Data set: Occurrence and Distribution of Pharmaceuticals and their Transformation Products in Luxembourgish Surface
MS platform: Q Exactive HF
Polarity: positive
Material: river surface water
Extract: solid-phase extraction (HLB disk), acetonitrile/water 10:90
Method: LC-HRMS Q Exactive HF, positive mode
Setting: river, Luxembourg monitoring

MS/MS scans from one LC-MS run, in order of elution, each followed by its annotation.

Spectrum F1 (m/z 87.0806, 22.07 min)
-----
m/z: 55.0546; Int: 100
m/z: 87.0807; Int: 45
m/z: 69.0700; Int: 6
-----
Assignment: Assigned ions: 69.0700 C5H9+, 55.0546 C4H7+. Ion C5H11O+, likely [M+H]+ of C5H10O; structure open. Confidence 1.00.
Ranked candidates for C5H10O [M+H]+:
- Pentanal, CCCCC=O, p=6%
- 2-Pentanone, CCCC(C)=O, p=5%
- Isovaleraldehyde, CC(C)CC=O, p=5%
- other, p=84%

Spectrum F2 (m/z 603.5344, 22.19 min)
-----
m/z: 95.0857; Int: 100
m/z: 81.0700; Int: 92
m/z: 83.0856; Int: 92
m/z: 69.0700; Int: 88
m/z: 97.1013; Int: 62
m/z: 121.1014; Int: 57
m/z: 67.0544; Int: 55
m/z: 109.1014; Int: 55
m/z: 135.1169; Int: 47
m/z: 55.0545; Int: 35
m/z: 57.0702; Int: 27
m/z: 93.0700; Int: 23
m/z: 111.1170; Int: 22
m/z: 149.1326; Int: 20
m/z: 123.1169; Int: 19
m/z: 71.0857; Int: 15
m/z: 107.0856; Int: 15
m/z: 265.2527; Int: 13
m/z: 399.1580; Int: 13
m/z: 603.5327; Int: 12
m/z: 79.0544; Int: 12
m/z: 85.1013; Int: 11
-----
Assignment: Composition C39H71O4+; not identified further. Confidence 1.00.

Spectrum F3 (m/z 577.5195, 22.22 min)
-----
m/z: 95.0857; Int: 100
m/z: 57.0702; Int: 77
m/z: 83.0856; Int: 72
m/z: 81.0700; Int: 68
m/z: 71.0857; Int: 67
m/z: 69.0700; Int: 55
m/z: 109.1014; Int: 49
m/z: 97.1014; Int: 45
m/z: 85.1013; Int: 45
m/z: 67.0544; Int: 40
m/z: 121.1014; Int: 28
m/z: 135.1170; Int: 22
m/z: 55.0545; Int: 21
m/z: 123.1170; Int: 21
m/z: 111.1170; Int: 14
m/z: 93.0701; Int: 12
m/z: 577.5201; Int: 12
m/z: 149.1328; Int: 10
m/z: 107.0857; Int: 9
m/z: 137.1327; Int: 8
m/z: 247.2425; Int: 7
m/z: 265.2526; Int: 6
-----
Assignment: Fragment formulas: 95.0857 C7H11+, 57.0702 C4H9+. Composition C37H69O4+; not identified further. Confidence 1.00.

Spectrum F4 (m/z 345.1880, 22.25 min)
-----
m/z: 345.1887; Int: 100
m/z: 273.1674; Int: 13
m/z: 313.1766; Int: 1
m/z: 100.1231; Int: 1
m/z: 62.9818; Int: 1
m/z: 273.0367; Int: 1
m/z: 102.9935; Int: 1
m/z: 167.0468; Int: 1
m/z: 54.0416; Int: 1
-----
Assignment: Ion C15H30NaO7+, likely [M+Na]+ of C15H30O7; structure open. Confidence 0.95.
Ranked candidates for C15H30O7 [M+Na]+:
- CCCCOCCOCCOCCOCCOCCC(=O)O, p=41%
- CC(O)COC(C)COC(C)COC(C)COCCC(=O)O, p=4%
- other, p=55%

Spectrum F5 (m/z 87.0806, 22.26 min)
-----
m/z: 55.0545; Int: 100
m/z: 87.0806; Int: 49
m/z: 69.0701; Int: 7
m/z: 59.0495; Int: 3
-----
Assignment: Ion C5H11O+, likely [M+H]+ of C5H10O; structure open. Confidence 1.00.
Ranked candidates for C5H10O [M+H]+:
- Pentanal, CCCCC=O, p=6%
- 2-Pentanone, CCCC(C)=O, p=5%
- Isovaleraldehyde, CC(C)CC=O, p=5%
- other, p=84%

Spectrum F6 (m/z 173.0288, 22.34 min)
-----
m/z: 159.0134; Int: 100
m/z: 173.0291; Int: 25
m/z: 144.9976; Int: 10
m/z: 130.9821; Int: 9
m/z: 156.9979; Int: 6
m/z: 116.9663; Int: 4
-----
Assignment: Unassigned.

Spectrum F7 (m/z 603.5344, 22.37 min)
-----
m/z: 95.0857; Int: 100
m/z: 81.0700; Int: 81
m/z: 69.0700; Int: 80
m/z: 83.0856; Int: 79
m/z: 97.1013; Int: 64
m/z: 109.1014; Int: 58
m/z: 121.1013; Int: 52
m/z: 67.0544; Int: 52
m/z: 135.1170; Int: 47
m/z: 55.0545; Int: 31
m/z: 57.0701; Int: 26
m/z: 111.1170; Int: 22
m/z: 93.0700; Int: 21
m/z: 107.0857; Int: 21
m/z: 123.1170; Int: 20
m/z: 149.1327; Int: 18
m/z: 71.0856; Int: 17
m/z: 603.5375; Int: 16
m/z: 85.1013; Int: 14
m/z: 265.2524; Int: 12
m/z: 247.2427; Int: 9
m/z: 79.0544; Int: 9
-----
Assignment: Assigned ions: 109.1014 C8H13+, 97.1013 C7H13+, 95.0857 C7H11+, 83.0856 C6H11+, 81.0700 C6H9+, 69.0700 C5H9+. Composition C39H71O4+; not identified further. Confidence 1.00.

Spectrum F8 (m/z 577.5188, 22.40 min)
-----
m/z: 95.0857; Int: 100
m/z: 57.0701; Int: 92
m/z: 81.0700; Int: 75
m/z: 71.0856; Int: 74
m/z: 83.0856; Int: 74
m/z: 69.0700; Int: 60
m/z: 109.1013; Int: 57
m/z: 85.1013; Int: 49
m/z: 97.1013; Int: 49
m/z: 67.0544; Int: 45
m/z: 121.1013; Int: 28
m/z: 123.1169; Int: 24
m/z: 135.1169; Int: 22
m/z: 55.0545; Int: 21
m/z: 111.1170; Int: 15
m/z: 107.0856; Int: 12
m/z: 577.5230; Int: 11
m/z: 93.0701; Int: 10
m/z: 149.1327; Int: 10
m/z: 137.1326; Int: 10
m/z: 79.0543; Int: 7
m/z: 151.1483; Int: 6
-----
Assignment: Main product ions: 95.0857 C7H11+, 83.0856 C6H11+, 81.0700 C6H9+, 71.0856 C5H11+, 69.0700 C5H9+, 57.0701 C4H9+. Composition C37H69O4+; not identified further. Confidence 1.00.

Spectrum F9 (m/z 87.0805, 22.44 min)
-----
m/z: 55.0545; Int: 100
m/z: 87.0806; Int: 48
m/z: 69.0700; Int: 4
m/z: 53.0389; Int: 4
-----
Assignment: Ion C5H11O+, likely [M+H]+ of C5H10O; structure open. Confidence 1.00.
Ranked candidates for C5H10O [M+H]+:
- Pentanal, CCCCC=O, p=6%
- 2-Pentanone, CCCC(C)=O, p=5%
- Isovaleraldehyde, CC(C)CC=O, p=5%
- other, p=84%

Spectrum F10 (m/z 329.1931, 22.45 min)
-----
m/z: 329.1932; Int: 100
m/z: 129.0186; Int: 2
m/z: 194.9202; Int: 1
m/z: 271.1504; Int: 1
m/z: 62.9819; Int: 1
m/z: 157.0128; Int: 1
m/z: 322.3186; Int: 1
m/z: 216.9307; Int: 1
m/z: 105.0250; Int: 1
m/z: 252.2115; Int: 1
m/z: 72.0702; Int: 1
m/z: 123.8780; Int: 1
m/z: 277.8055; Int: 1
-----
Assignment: No confident match or formula.

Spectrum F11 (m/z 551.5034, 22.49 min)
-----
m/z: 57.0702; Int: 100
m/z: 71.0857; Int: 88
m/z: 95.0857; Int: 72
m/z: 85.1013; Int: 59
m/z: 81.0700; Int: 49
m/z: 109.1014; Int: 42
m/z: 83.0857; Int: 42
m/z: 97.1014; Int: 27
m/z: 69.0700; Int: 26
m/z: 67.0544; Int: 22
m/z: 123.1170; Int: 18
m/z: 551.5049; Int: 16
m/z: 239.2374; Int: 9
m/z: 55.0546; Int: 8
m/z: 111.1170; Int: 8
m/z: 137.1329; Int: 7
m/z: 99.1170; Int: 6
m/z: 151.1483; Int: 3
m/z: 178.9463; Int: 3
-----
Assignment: Composition C35H67O4+; not identified further. Likely class: Glycerolipids. Confidence 1.00.

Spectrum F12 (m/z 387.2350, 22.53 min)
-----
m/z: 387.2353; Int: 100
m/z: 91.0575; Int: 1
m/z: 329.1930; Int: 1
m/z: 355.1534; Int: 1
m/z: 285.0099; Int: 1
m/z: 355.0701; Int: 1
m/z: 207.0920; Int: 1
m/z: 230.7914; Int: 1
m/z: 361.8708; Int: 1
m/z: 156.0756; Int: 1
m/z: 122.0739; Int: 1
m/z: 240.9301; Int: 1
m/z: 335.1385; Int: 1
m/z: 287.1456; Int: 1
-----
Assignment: No annotation.

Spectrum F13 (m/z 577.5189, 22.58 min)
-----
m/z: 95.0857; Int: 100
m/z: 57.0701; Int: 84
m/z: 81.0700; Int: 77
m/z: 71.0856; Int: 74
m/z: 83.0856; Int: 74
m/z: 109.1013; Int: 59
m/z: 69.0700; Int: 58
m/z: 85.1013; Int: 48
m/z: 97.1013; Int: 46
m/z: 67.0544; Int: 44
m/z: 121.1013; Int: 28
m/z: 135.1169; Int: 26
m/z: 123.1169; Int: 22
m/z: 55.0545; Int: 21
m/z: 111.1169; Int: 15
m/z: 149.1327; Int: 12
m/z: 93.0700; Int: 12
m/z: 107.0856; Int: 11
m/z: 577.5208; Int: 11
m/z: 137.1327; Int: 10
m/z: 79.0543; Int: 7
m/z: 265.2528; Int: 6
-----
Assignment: Composition C37H69O4+; not identified further. Confidence 1.00.

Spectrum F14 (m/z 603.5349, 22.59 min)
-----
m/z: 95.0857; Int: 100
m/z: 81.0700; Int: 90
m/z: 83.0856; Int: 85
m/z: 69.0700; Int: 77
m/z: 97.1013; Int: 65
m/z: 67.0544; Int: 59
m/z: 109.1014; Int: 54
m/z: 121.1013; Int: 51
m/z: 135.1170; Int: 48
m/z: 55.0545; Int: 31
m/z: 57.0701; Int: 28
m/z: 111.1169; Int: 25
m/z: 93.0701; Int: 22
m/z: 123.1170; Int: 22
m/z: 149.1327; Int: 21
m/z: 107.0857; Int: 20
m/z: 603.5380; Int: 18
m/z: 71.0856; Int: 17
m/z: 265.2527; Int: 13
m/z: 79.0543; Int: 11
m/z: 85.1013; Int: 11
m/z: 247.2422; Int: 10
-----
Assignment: Main product ions: 95.0857 C7H11+, 81.0700 C6H9+. Ion C39H71O4+, likely [M+H-H2O]+ of C39H72O5; structure open. Confidence 0.95.

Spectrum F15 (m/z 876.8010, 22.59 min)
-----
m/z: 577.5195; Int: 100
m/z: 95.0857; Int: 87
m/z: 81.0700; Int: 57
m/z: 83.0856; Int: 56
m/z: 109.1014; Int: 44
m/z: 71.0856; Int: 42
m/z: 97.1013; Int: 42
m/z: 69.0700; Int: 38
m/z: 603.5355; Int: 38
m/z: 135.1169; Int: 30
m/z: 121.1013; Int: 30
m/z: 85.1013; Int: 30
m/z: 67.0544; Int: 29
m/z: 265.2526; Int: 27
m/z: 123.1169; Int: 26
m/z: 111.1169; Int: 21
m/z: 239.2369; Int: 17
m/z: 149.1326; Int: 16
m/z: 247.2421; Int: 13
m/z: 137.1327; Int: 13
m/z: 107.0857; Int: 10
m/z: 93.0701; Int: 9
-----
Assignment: triacylglycerol; TG 52:2; C55H102O6; [M+NH4]+.

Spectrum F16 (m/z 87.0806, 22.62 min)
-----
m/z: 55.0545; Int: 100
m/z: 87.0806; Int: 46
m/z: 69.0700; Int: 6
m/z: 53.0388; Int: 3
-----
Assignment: Ion C5H11O+, likely [M+H]+ of C5H10O; structure open. Confidence 1.00.
Ranked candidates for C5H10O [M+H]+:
- Pentanal, CCCCC=O, p=6%
- 2-Pentanone, CCCC(C)=O, p=5%
- Isovaleraldehyde, CC(C)CC=O, p=5%
- other, p=84%

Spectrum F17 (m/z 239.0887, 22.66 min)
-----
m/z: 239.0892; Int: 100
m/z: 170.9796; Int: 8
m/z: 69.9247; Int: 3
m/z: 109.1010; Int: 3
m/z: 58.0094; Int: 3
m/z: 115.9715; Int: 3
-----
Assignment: Unknown.

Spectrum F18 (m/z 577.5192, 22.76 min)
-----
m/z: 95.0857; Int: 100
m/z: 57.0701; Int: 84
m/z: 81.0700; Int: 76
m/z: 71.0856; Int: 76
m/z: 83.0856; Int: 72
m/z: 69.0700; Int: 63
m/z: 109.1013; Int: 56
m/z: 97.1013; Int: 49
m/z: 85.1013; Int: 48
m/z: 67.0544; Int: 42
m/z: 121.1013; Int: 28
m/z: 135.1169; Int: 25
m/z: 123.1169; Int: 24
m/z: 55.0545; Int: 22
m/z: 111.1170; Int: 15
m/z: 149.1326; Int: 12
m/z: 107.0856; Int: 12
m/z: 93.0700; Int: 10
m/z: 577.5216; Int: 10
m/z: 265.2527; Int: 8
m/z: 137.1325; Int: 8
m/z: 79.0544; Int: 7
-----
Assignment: Fragment formulas: 95.0857 C7H11+, 57.0701 C4H9+. Composition C37H69O4+; not identified further. Likely class: Glycerolipids. Confidence 1.00.

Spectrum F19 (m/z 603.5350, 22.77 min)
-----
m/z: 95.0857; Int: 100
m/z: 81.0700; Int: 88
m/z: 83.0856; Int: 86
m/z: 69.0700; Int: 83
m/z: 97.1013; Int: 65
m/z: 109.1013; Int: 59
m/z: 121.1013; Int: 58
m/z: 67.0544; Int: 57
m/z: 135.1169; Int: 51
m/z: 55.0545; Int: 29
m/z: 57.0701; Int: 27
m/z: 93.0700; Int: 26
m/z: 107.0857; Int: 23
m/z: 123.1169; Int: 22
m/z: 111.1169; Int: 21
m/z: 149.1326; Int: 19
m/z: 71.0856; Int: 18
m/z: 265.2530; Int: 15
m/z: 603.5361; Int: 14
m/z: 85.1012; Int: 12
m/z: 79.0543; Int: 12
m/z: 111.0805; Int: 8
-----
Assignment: Assigned ions: 95.0857 C7H11+, 81.0700 C6H9+. Composition C39H71O4+; not identified further. Confidence 1.00.

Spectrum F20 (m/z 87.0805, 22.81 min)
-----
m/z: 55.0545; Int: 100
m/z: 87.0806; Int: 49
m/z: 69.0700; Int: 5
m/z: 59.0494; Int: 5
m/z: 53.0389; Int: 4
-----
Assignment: Ion C5H11O+, likely [M+H]+ of C5H10O; structure open. Likely class: Organooxygen compounds. Confidence 1.00.
Ranked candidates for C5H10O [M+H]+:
- Pentanal, CCCCC=O, p=6%
- 2-Pentanone, CCCC(C)=O, p=5%
- Isovaleraldehyde, CC(C)CC=O, p=5%
- other, p=84%
